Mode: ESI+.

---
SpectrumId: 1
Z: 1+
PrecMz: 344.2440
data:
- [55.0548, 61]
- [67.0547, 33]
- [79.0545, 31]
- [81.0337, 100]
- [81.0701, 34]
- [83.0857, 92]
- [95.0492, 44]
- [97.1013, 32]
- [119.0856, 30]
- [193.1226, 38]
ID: Ion C18H34NO5+; neutral C18H33NO5, RDBE 3; structure open. Elutes at 9.5 min.
Peak assignments: 55.0548 C4H7+; 67.0547 C5H7+; 79.0545 C6H7+; 81.0337 C5H5O+; 81.0701 C6H9+; 83.0857 C6H11+; 95.0492 C6H7O+; 97.1013 C7H13+; 119.0856 C9H11+

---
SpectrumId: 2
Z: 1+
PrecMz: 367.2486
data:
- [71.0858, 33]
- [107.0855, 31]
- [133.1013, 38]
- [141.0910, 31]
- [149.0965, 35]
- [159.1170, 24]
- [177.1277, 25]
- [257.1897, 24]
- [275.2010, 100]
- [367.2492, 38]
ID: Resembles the [M+H-H2O]+ spectrum of FA 18:2;O3 (m/z 311.2217); the precursor differs by +C3H4O. Ion formula C21H35O5+. The formula is firmer than the structure. Elutes at 9.5 min.
Peak assignments: 107.0855 C8H11+; 133.1013 C10H13+; 149.0965 C10H13O+; 159.1170 C12H15+; 177.1277 C12H17O+; 257.1897 C18H25O+; 275.2010 C18H27O2+; 367.2492 C21H35O5+ precursor

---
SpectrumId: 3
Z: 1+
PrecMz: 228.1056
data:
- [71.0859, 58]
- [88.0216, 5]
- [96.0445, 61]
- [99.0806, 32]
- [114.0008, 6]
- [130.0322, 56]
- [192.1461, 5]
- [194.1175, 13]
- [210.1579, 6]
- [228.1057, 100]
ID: Ion formula C11H18NO2S+; adduct and structure open. (p = 0.97). Elutes at 9.5 min.
Peak assignments: 71.0859 C5H11+; 88.0216 C3H6NS+; 96.0445 C5H6NO+; 99.0806 C6H11O+; 114.0008 C4H4NOS+; 130.0322 C5H8NOS+; 194.1175 C11H16NO2+; 228.1057 C11H18NO2S+ precursor

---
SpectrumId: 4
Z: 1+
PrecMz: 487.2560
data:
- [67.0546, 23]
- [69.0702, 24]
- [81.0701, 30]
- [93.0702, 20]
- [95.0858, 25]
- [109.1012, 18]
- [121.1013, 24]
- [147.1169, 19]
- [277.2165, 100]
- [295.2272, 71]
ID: Ion formula C24H39O10+; adduct and structure open. (p = 0.92). Elutes at 9.5 min.
Peak assignments: 67.0546 C5H7+; 69.0702 C5H9+; 81.0701 C6H9+; 93.0702 C7H9+; 95.0858 C7H11+; 109.1012 C8H13+; 121.1013 C9H13+; 147.1169 C11H15+; 277.2165 C18H29O2+; 295.2272 C18H31O3+

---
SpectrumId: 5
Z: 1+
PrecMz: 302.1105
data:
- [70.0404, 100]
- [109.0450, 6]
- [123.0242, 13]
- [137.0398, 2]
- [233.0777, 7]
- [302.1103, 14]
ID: flutriafol, C16H13F2N3O, [M+H]+, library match (level 2). SMILES OC(Cn1cncn1)(c1ccc(F)cc1)c1ccccc1F. Elutes at 9.5 min.
Peak assignments: 109.0450 C7H6F+ fluorobenzyl; 123.0242 C7H4FO+; 137.0398 C8H6FO+; 233.0777 C14H11F2O+; 302.1103 C16H14F2N3O+ precursor

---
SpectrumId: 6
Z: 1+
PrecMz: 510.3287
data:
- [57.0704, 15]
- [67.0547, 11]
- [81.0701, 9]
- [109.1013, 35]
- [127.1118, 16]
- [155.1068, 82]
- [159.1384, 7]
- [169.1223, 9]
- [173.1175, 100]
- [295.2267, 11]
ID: Likely formula C24H44O10 ([M+NH4]+, ion C24H48NO10+). (p = 0.98). Elutes at 9.6 min.
Peak assignments: 57.0704 C4H9+; 67.0547 C5H7+; 81.0701 C6H9+; 109.1013 C8H13+; 127.1118 C8H15O+; 155.1068 C9H15O2+; 159.1384 C9H19O2+; 169.1223 C10H17O2+; 173.1175 C9H17O3+

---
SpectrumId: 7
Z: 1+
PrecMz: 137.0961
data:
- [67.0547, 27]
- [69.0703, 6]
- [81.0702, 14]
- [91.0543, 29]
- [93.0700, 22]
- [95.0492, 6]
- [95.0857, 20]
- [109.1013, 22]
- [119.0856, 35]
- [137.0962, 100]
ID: Ion formula C9H13O+; adduct and structure open. (p = 1.00). Elutes at 10.0 min.
Peak assignments: 67.0547 C5H7+; 69.0703 C5H9+; 81.0702 C6H9+; 91.0543 C7H7+; 93.0700 C7H9+; 95.0492 C6H7O+; 95.0857 C7H11+; 109.1013 C8H13+; 119.0856 C9H11+; 137.0962 C9H13O+ precursor

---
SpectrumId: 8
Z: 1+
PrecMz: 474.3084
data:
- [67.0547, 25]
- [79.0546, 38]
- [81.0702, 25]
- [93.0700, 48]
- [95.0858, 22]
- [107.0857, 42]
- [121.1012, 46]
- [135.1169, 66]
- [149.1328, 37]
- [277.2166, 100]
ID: Likely formula C24H40O8 ([M+NH4]+, ion C24H44NO8+). (p = 0.95). Elutes at 10.1 min.
Peak assignments: 67.0547 C5H7+; 79.0546 C6H7+; 81.0702 C6H9+; 93.0700 C7H9+; 95.0858 C7H11+; 107.0857 C8H11+; 121.1012 C9H13+; 135.1169 C10H15+; 149.1328 C11H17+; 277.2166 C18H29O2+

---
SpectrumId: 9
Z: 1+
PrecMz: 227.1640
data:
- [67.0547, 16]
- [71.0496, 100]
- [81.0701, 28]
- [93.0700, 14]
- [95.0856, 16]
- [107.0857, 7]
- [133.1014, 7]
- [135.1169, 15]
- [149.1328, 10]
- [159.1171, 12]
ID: Ion formula C13H23O3+; adduct and structure open. Class: Fatty Acyls. (p = 1.00). Elutes at 10.2 min.
Peak assignments: 67.0547 C5H7+; 71.0496 C4H7O+; 81.0701 C6H9+; 93.0700 C7H9+; 95.0856 C7H11+; 107.0857 C8H11+; 133.1014 C10H13+; 135.1169 C10H15+; 149.1328 C11H17+; 159.1171 C12H15+

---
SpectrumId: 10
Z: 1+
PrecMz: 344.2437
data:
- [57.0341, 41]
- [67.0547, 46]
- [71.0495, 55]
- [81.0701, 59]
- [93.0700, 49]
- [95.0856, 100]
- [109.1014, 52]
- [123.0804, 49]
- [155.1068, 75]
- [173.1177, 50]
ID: Ion formula C18H34NO5+; adduct and structure open. (p = 0.96). Elutes at 10.3 min.
Peak assignments: 57.0341 C3H5O+; 67.0547 C5H7+; 71.0495 C4H7O+; 81.0701 C6H9+; 93.0700 C7H9+; 95.0856 C7H11+; 109.1014 C8H13+; 123.0804 C8H11O+; 155.1068 C9H15O2+; 173.1177 C9H17O3+

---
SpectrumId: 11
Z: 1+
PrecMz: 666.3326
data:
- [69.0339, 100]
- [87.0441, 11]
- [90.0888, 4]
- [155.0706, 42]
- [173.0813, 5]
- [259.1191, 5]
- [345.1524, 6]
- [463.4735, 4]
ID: Likely formula C30H48O15 ([M+NH4]+, ion C30H52NO15+). (p = 0.95). Elutes at 10.5 min.
Ranked candidates for C30H48O15 [M+NH4]+: CCOC(=O)CC(C)OC(=O)CC(C)OC(=O)CC(C)OC(=O)CC(C)OC(=O)CC(C)OC(=O)CC(C)OC(=O)CC(C)O (in silico), p=0.17; none of these, p=0.83
Peak assignments: 69.0339 C4H5O+; 87.0441 C4H7O2+; 155.0706 C8H11O3+; 173.0813 C8H13O4+

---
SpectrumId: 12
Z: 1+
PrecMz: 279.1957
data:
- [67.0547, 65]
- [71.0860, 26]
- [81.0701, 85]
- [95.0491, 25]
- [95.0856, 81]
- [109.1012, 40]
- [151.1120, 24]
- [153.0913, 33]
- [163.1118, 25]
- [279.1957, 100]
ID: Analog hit: FA 18:3;O | [M+H]+ | delta -16.0313 | -CH4. That gives C17H26O3 ([M+H]+). The link is tentative. Elutes at 10.5 min.
Peak assignments: 67.0547 C5H7+; 71.0860 C5H11+; 81.0701 C6H9+; 95.0491 C6H7O+; 95.0856 C7H11+; 109.1012 C8H13+; 151.1120 C10H15O+; 163.1118 C11H15O+; 279.1957 C17H27O3+ precursor

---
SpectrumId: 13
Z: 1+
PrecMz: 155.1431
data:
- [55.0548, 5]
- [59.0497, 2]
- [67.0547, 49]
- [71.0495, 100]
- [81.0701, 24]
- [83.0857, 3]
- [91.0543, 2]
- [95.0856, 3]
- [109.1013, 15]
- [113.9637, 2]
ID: Ion formula C10H19O+; adduct and structure open. (p = 1.00). Elutes at 10.6 min.
Peak assignments: 55.0548 C4H7+; 67.0547 C5H7+; 71.0495 C4H7O+; 81.0701 C6H9+; 109.1013 C8H13+

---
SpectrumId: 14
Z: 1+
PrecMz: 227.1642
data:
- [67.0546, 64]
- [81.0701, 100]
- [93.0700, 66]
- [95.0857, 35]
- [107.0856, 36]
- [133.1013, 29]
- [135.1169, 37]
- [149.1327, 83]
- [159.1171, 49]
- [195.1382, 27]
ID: Ion formula C13H23O3+; adduct and structure open. (p = 1.00). Elutes at 10.6 min.
Peak assignments: 67.0546 C5H7+; 81.0701 C6H9+; 93.0700 C7H9+; 95.0857 C7H11+; 107.0856 C8H11+; 133.1013 C10H13+; 135.1169 C10H15+; 149.1327 C11H17+; 159.1171 C12H15+; 195.1382 C12H19O2+

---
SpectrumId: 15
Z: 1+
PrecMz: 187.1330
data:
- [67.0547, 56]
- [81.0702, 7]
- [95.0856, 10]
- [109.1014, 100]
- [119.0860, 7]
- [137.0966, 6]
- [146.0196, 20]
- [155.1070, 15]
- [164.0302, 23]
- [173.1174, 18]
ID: Likely formula C10H18O3 ([M+H]+, ion C10H19O3+). (p = 0.98). Elutes at 10.7 min.
Ranked candidates for C10H18O3 [M+H]+: Methyl 9-oxononanoate, COC(=O)CCCCCCCC=O, p=0.33; none of these, p=0.67
Peak assignments: 67.0547 C5H7+; 81.0702 C6H9+; 95.0856 C7H11+; 109.1014 C8H13+; 119.0860 C9H11+; 137.0966 C9H13O+; 155.1070 C9H15O2+; 173.1174 C9H17O3+

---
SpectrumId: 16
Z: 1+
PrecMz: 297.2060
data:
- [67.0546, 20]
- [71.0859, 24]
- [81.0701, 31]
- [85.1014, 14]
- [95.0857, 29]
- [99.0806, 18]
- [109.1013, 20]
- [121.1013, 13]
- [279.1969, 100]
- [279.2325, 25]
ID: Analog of FA 18:3;O; mass difference +1.9793, +O -CH2. Formula C17H28O4, [M+H]+. Treat the relationship as a lead only. Elutes at 10.8 min.
Peak assignments: 67.0546 C5H7+; 71.0859 C5H11+; 81.0701 C6H9+; 85.1014 C6H13+; 95.0857 C7H11+; 99.0806 C6H11O+; 109.1013 C8H13+; 121.1013 C9H13+; 279.1969 C17H27O3+

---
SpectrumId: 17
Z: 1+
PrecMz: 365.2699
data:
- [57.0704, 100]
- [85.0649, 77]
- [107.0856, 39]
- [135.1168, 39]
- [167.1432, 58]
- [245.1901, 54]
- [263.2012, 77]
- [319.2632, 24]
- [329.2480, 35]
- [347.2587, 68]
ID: Ion formula C22H37O4+; adduct and structure open. (p = 0.92). Elutes at 10.9 min.
Peak assignments: 57.0704 C4H9+; 85.0649 C5H9O+; 107.0856 C8H11+; 135.1168 C10H15+; 167.1432 C11H19O+; 245.1901 C17H25O+; 263.2012 C17H27O2+; 319.2632 C21H35O2+; 329.2480 C22H33O2+; 347.2587 C22H35O3+

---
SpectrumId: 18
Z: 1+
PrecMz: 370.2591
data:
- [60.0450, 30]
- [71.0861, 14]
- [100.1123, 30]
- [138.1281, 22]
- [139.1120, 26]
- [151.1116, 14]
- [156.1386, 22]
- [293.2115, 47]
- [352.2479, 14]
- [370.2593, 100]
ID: Ion formula C20H36NO5+; adduct and structure open. (p = 0.94). Elutes at 10.9 min.
Peak assignments: 60.0450 C2H6NO+; 71.0861 C5H11+; 100.1123 C6H14N+; 138.1281 C9H16N+; 139.1120 C9H15O+; 151.1116 C10H15O+; 156.1386 C9H18NO+; 293.2115 C18H29O3+; 352.2479 C20H34NO4+; 370.2593 C20H36NO5+ precursor

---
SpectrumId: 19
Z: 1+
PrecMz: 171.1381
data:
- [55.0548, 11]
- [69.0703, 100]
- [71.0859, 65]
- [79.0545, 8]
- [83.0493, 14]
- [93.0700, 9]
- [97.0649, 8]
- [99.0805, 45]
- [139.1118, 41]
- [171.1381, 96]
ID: Ion formula C10H19O2+; adduct and structure open. (p = 1.00). Elutes at 11.0 min.
Peak assignments: 55.0548 C4H7+; 69.0703 C5H9+; 71.0859 C5H11+; 79.0545 C6H7+; 83.0493 C5H7O+; 93.0700 C7H9+; 97.0649 C6H9O+; 99.0805 C6H11O+; 139.1118 C9H15O+; 171.1381 C10H19O2+ precursor

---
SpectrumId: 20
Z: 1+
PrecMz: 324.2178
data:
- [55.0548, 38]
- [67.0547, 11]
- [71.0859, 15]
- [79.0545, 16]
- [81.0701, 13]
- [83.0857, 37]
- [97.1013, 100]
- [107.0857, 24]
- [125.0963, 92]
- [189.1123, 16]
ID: Ion formula C18H30NO4+; adduct and structure open. (p = 0.99). Elutes at 11.0 min.
Peak assignments: 55.0548 C4H7+; 67.0547 C5H7+; 71.0859 C5H11+; 79.0545 C6H7+; 81.0701 C6H9+; 83.0857 C6H11+; 97.1013 C7H13+; 107.0857 C8H11+; 125.0963 C8H13O+; 189.1123 C9H17O4+

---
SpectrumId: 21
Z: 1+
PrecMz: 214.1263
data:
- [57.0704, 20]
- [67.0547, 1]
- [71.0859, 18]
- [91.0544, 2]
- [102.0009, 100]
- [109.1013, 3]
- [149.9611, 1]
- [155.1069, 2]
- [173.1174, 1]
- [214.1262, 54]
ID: Ion formula C11H20NOS+; adduct and structure open. (p = 1.00). Elutes at 11.1 min.
Peak assignments: 57.0704 C4H9+; 71.0859 C5H11+; 102.0009 C3H4NOS+; 214.1262 C11H20NOS+ precursor

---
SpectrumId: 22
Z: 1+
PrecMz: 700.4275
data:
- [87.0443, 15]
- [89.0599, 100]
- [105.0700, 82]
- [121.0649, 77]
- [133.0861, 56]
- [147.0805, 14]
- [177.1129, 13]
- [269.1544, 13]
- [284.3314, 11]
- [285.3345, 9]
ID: Likely formula C36H58O12 ([M+NH4]+, ion C36H62NO12+). (p = 0.94). Elutes at 11.2 min.
Peak assignments: 87.0443 C4H7O2+; 89.0599 C4H9O2+; 105.0700 C8H9+; 121.0649 C8H9O+; 133.0861 C6H13O3+; 147.0805 C10H11O+; 177.1129 C8H17O4+; 269.1544 C18H21O2+; 284.3314 C19H42N+

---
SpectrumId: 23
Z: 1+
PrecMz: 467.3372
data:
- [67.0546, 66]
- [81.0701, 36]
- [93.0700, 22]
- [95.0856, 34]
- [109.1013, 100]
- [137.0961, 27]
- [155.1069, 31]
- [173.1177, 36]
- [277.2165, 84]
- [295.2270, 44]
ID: Best ion formula, uncertain: C27H47O6+. (p = 0.60). Elutes at 11.3 min.
Peak assignments: 67.0546 C5H7+; 81.0701 C6H9+; 93.0700 C7H9+; 95.0856 C7H11+; 109.1013 C8H13+; 137.0961 C9H13O+; 155.1069 C9H15O2+; 173.1177 C9H17O3+; 277.2165 C18H29O2+; 295.2270 C18H31O3+

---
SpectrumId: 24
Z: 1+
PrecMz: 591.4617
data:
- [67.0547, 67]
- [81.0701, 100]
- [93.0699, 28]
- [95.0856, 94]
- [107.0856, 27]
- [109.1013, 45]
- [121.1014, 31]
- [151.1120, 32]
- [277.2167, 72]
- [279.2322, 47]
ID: Ion formula C36H63O6+; adduct and structure open. (p = 0.99). Elutes at 11.3 min.
Peak assignments: 67.0547 C5H7+; 81.0701 C6H9+; 93.0699 C7H9+; 95.0856 C7H11+; 107.0856 C8H11+; 109.1013 C8H13+; 121.1014 C9H13+; 151.1120 C10H15O+; 277.2167 C18H29O2+; 279.2322 C18H31O2+

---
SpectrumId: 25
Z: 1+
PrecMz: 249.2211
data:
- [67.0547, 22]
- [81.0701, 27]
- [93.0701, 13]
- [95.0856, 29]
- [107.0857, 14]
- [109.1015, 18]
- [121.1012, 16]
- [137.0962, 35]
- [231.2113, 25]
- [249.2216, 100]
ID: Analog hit: b-Caryophyllene oxide | C=C1CCC2OC2(C)CCC2C1CC2(C)C | [M+H]+ | delta +28.0313 | +C2H4. So [M+H]+ of C17H28O. Elutes at 11.3 min.
Peak assignments: 67.0547 C5H7+; 81.0701 C6H9+; 93.0701 C7H9+; 95.0856 C7H11+; 107.0857 C8H11+; 109.1015 C8H13+; 121.1012 C9H13+; 137.0962 C9H13O+; 231.2113 C17H27+; 249.2216 C17H29O+ precursor

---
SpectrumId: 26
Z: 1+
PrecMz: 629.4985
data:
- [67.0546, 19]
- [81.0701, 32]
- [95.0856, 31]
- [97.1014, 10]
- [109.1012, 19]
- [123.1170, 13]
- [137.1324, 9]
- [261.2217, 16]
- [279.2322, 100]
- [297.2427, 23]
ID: Ion formula C36H69O8+; adduct and structure open. (p = 0.99). Elutes at 11.3 min.
Peak assignments: 67.0546 C5H7+; 81.0701 C6H9+; 95.0856 C7H11+; 97.1014 C7H13+; 109.1012 C8H13+; 123.1170 C9H15+; 137.1324 C10H17+; 261.2217 C18H29O+; 279.2322 C18H31O2+; 297.2427 C18H33O3+

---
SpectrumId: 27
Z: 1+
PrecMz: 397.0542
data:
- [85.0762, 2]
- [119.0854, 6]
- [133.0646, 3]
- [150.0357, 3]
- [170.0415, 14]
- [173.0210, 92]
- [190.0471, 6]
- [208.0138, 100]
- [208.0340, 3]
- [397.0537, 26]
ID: [M+H]+, C16H11ClF6N2O, c1(Cl)cc(C(F)(F)F)cnc1CCNC(=O)c1ccccc1C(F)(F)F, Fluopyram [level 2]. Elutes at 11.3 min.
Peak assignments: 150.0357 C8H5FNO+; 170.0415 C8H6F2NO+; 173.0210 C8H4F3O+; 208.0138 C8H6ClF3N+; 397.0537 C16H12ClF6N2O+ precursor

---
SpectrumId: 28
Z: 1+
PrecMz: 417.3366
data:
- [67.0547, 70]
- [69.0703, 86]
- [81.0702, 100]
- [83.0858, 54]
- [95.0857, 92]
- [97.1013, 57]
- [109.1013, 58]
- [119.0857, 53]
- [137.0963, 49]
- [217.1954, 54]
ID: Ion formula C27H45O3+; adduct and structure open. (p = 1.00). Elutes at 11.4 min.
Peak assignments: 67.0547 C5H7+; 69.0703 C5H9+; 81.0702 C6H9+; 83.0858 C6H11+; 95.0857 C7H11+; 97.1013 C7H13+; 109.1013 C8H13+; 119.0857 C9H11+; 137.0963 C9H13O+; 217.1954 C16H25+

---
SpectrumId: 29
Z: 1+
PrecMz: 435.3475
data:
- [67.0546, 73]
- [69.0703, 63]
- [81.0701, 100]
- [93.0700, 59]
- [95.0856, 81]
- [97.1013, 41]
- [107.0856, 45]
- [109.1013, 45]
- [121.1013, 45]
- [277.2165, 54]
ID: Ion formula C27H47O4+; adduct and structure open. (p = 0.97). Elutes at 11.4 min.
Peak assignments: 67.0546 C5H7+; 69.0703 C5H9+; 81.0701 C6H9+; 93.0700 C7H9+; 95.0856 C7H11+; 97.1013 C7H13+; 107.0856 C8H11+; 109.1013 C8H13+; 121.1013 C9H13+; 277.2165 C18H29O2+

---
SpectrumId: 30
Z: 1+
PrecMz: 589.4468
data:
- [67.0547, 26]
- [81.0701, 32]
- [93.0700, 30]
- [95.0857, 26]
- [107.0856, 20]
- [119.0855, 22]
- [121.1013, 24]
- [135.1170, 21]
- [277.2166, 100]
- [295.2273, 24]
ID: Ion formula C36H61O6+; adduct and structure open. (p = 0.99). Elutes at 11.4 min.
Peak assignments: 67.0547 C5H7+; 81.0701 C6H9+; 93.0700 C7H9+; 95.0857 C7H11+; 107.0856 C8H11+; 119.0855 C9H11+; 121.1013 C9H13+; 135.1170 C10H15+; 277.2166 C18H29O2+; 295.2273 C18H31O3+

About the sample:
Source given for the study: 818|Bacteroides thetaiotaomicron
Acquired on: Q Exactive
Study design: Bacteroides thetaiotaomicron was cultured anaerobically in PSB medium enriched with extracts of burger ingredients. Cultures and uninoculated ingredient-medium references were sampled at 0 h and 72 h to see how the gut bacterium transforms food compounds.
Extract: C18 SPE, methanol-water (1:1)
Time: 72 h
Method: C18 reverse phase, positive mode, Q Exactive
Treatment: Tomato extract
Medium: PSB
Data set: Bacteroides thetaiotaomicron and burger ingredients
